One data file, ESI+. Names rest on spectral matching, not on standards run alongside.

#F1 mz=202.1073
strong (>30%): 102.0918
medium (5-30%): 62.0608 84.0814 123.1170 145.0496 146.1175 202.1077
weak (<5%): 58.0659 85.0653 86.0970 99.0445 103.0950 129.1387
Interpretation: Ion formula C9H16NO4+; adduct and structure open. RT = 1.1 min.
Peaks:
m/z 202.1077 precursor
m/z 146.1175 C7H16NO2+ (C2O2 lost)
m/z 145.0496 C6H9O4+ (C3H7N lost)
m/z 102.0918 C5H12NO+ (C4H4O3 lost)
m/z 84.0814 C5H10N+ (C4H6O4 lost)
m/z 62.0608 C2H8NO+ (C7H8O3 lost)

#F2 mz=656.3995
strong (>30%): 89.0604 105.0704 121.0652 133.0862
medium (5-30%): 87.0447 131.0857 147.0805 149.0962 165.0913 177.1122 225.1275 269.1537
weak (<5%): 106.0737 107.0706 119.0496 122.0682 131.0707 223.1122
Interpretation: Likely formula C34H54O11 ([M+NH4]+, ion C34H58NO11+). RT = 1.5 min.
Peaks:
m/z 269.1537 C18H21O2+
m/z 225.1275 C16H17O+
m/z 177.1122 C8H17O4+
m/z 165.0913 C10H13O2+
m/z 149.0962 C10H13O+
m/z 147.0805 C10H11O+
m/z 133.0862 C6H13O3+
m/z 131.0857 C10H11+
m/z 121.0652 C8H9O+
m/z 105.0704 C8H9+
m/z 89.0604 C4H9O2+
m/z 87.0447 C4H7O2+
Structure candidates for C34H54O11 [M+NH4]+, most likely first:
CC(c1ccccc1)c1ccc(OCCOCCOCCOCCOCCOCCOCCOCCOCCOCCO)cc1 (in silico) 0.08
CC(c1ccccc1)c1ccccc1OCCOCCOCCOCCOCCOCCOCCOCCOCCOCCO (in silico) 0.03
none of these 0.89

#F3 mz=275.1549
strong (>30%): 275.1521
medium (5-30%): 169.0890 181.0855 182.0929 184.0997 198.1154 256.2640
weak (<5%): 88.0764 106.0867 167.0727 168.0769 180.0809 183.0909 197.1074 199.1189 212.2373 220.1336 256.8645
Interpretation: Likely formula C19H18N2 ([M+H]+, ion C19H19N2+). Class: Benzene and substituted derivatives. RT = 1.9 min.
Peaks:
m/z 275.1521 precursor
m/z 198.1154 C13H14N2+•
m/z 197.1074 C13H13N2+ (C6H6 lost)
m/z 184.0997 C12H12N2+•
m/z 180.0809 C13H10N+ (C6H9N lost)
m/z 169.0890 C12H11N+•
m/z 167.0727 C12H9N+•
Structure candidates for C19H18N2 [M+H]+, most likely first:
PTPD, Cc1ccccc1Nc1ccc(Nc2ccccc2)cc1 0.21
4-N-(3-methylphenyl)-1-N-phenylbenzene-1,4-diamine, Cc1cccc(Nc2ccc(Nc3ccccc3)cc2)c1 0.12
4-N-(4-methylphenyl)-1-N-phenylbenzene-1,4-diamine, Cc1ccc(Nc2ccc(Nc3ccccc3)cc2)cc1 0.10
none of these 0.57

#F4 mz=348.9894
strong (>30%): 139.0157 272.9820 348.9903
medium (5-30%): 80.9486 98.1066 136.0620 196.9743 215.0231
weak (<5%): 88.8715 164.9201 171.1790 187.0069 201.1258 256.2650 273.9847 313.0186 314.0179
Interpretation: [M+Na]+, C9H18Cl3O4P, CC(CCl)OP(=O)(OC(C)CCl)OC(C)CCl, Tris(1-chloro-2-propyl)phosphate [level 2]. RT = 1.5 min

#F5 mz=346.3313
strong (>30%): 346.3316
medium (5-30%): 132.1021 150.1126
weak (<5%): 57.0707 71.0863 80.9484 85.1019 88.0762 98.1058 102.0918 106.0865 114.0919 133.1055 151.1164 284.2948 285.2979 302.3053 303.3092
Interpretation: Likely formula C20H44NO3 ([M]+, ion C20H44NO3+). Class: Organonitrogen compounds. RT = 1.9 min.
Peaks:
m/z 346.3316 precursor
m/z 302.3053 C18H40NO2+ (C2H4O lost)
m/z 284.2948 C18H38NO+ (C2H6O2 lost)
m/z 150.1126 C6H16NO3+ (C14H28 lost)
m/z 132.1021 C6H14NO2+
m/z 114.0919 C6H12NO+
m/z 88.0762 C4H10NO+
m/z 71.0863 C5H11+
m/z 57.0707 C4H9+
Structure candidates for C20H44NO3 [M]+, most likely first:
tris(2-hydroxyethyl)-tetradecylazanium, CCCCCCCCCCCCCC[N+](CCO)(CCO)CCO 0.50
none of these 0.50

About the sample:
Sample origin: Mus musculus
Mass spectrometer: Q Exactive Plus
Material: cells
Strain: Neuro-2a
Treatment: imidacloprid
Title: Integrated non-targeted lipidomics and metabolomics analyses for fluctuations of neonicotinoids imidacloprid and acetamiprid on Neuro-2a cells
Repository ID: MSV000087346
